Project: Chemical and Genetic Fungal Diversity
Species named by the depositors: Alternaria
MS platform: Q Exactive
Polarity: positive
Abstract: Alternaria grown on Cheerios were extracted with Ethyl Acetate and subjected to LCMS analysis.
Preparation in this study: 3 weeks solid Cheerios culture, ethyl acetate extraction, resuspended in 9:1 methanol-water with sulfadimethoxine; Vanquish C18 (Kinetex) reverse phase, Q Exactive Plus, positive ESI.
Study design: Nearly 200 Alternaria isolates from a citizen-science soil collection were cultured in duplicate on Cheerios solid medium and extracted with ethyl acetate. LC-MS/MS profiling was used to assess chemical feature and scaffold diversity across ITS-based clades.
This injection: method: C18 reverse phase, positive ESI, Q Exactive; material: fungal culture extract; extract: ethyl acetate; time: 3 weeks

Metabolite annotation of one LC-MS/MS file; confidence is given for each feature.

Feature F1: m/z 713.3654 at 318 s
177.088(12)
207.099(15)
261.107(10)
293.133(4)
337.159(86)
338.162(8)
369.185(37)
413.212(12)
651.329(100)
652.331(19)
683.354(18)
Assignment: Unknown.

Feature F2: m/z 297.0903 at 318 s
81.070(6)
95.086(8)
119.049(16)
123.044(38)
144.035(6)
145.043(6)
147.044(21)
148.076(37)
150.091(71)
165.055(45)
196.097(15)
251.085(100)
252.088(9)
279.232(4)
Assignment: Likely formula C13H16N2O4S ([M+H]+, ion C13H17N2O4S+). (p = 0.98).
Fragment ions: 251.085 C12H15N2O2S+ loss of CH2O2 | 196.097 C10H14NO3+ | 165.055 C9H9O3+ | 150.091 C9H12NO+ | 148.076 C9H10NO+ | 147.044 C9H7O2+ | 145.043 C5H9N2OS+ | 123.044 C7H7O2+ | 119.049 C8H7O+ | 95.086 C7H11+ | 81.070 C6H9+

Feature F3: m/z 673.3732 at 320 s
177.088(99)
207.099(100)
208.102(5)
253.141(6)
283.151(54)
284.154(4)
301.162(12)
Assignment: No confident match or formula.

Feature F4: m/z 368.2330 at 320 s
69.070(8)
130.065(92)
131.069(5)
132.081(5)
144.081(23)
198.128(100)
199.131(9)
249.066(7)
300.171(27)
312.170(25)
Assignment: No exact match. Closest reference: Tryprostatin B, CC(C)=CCc1[nH]c2ccccc2c1CC1NC(=O)C2CCCN2C1=O ([M+H]+ 352.2020), shifted by +16.0313 (+CH4). Ion C22H30N3O2+, neutral C22H29N3O2. The link is tentative.
Fragment ions: 312.170 C18H22N3O2+ loss of C4H8 | 300.171 C17H22N3O2+ loss of C5H8 | 198.128 C14H16N+ | 130.065 C9H8N+ | 69.070 C5H9+

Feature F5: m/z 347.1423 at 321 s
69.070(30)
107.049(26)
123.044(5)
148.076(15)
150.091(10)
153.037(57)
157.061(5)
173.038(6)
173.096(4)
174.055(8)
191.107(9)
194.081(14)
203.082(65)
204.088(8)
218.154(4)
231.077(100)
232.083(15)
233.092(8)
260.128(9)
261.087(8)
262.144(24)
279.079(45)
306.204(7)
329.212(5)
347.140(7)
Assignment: Likely formula C18H22N2O3S ([M+H]+, ion C18H23N2O3S+). (p = 0.97).
Candidates for C18H22N2O3S [M+H]+, with the chance of each: 0.10 CSC1NC(=O)C(=Cc2ccc(OCC=C(C)C)cc2)N(C)C1=O (in silico) | 0.04 CSC1C(=O)NC(=Cc2ccc(OCC=C(C)C)cc2)C(=O)N1C (in silico) | 0.86 none of these
Fragment ions: 347.140 precursor | 279.079 C13H15N2O3S+ loss of C5H8 | 262.144 C15H20NO3+ loss of C3H3NS | 260.128 C15H18NO3+ loss of C3H5NS | 233.092 C12H13N2O3+ | 231.077 C12H11N2O3+ | 218.154 C14H20NO+ | 203.082 C11H11N2O2+ | 194.081 C10H12NO3+ | 191.107 C12H15O2+ | 174.055 C10H8NO2+ | 173.096 C12H13O+ | 157.061 C6H9N2O3+ | 153.037 C8H9OS+ | 150.091 C9H12NO+ | 148.076 C9H10NO+ | 123.044 C7H7O2+ | 107.049 C7H7O+ | 69.070 C5H9+

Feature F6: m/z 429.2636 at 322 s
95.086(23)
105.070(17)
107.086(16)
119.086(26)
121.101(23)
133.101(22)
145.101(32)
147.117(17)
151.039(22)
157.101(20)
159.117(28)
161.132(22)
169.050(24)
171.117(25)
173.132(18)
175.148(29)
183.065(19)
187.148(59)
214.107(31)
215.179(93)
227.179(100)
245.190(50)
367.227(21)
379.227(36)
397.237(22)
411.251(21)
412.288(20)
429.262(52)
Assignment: Ion formula C26H37O5+; adduct and structure open. (p = 0.99).
Fragment ions: 429.262 precursor | 397.237 C25H33O4+ loss of CH4O | 379.227 C25H31O3+ loss of CH6O2 | 367.227 C24H31O3+ loss of C2H6O2 | 245.190 C17H25O+ | 227.179 C17H23+ | 215.179 C16H23+ | 187.148 C14H19+ | 183.065 C9H11O4+ | 175.148 C13H19+ | 173.132 C13H17+ | 171.117 C13H15+ | 169.050 C8H9O4+ | 161.132 C12H17+ | 159.117 C12H15+ | 157.101 C12H13+ | 151.039 C8H7O3+ | 147.117 C11H15+ | 145.101 C11H13+ | 133.101 C10H13+ | 121.101 C9H13+ | 119.086 C9H11+ | 107.086 C8H11+ | 105.070 C8H9+ | 95.086 C7H11+

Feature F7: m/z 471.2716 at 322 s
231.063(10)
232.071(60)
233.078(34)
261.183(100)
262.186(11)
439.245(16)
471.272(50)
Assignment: Likely formula C26H40O6 ([M+Na]+, ion C26H40NaO6+). (p = 0.98).
Candidates for C26H40O6 [M+Na]+, with the chance of each: 0.30 COC(=O)C1=C(C)C(C)(CC=C(C)CCC=C(C)CCC(O)C(C)(C)O)C(O)=C(C)C1=O | 0.13 COC(=O)C1=C(C)C(C)(CC=C(C)CCC2C(C)(O)CCC(O)C2(C)C)C(=O)C(C)=C1O | 0.06 COc1cc(C=CCO)cc(OC)c1OCC=C(C)CCC=C(C)CCC(O)C(C)(C)O (in silico) | 0.51 none of these
Fragment ions: 471.272 precursor | 439.245 C25H36NaO5+ loss of CH4O | 261.183 C15H26NaO2+ | 233.078 C11H14NaO4+ | 232.071 C11H13NaO4+• | 231.063 C11H12NaO4+

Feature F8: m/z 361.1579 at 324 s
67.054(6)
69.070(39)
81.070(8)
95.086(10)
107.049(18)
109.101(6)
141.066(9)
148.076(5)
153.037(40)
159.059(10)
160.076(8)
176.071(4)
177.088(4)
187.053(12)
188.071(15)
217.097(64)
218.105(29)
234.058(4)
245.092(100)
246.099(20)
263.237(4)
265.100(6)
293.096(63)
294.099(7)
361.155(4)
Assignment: [M+H]+, C19H24N2O3S, CSC1C(=O)N(C)C(=Cc2ccc(OCC=C(C)C)cc2)C(=O)N1C, Fusaperazine E [level 2].
Fragment ions: 361.155 precursor | 293.096 C14H17N2O3S+ (*Oc1ccc(C=C2C(=O)N(C)C(SC)C(=O)N2C)cc1) | 265.100 C13H17N2O2S+ loss of C6H8O | 245.092 C13H13N2O3+ | 234.058 C12H12NO2S+ | 218.105 C12H14N2O2+• | 217.097 C12H13N2O2+ | 188.071 C11H10NO2+ | 176.071 C10H10NO2+ | 160.076 C10H10NO+ | 159.059 C6H11N2OS+ | 153.037 C8H9OS+ | 148.076 C9H10NO+ | 141.066 C6H9N2O2+ | 107.049 C7H7O+ | 69.070 C5H9+ (*CC=C(C)C)
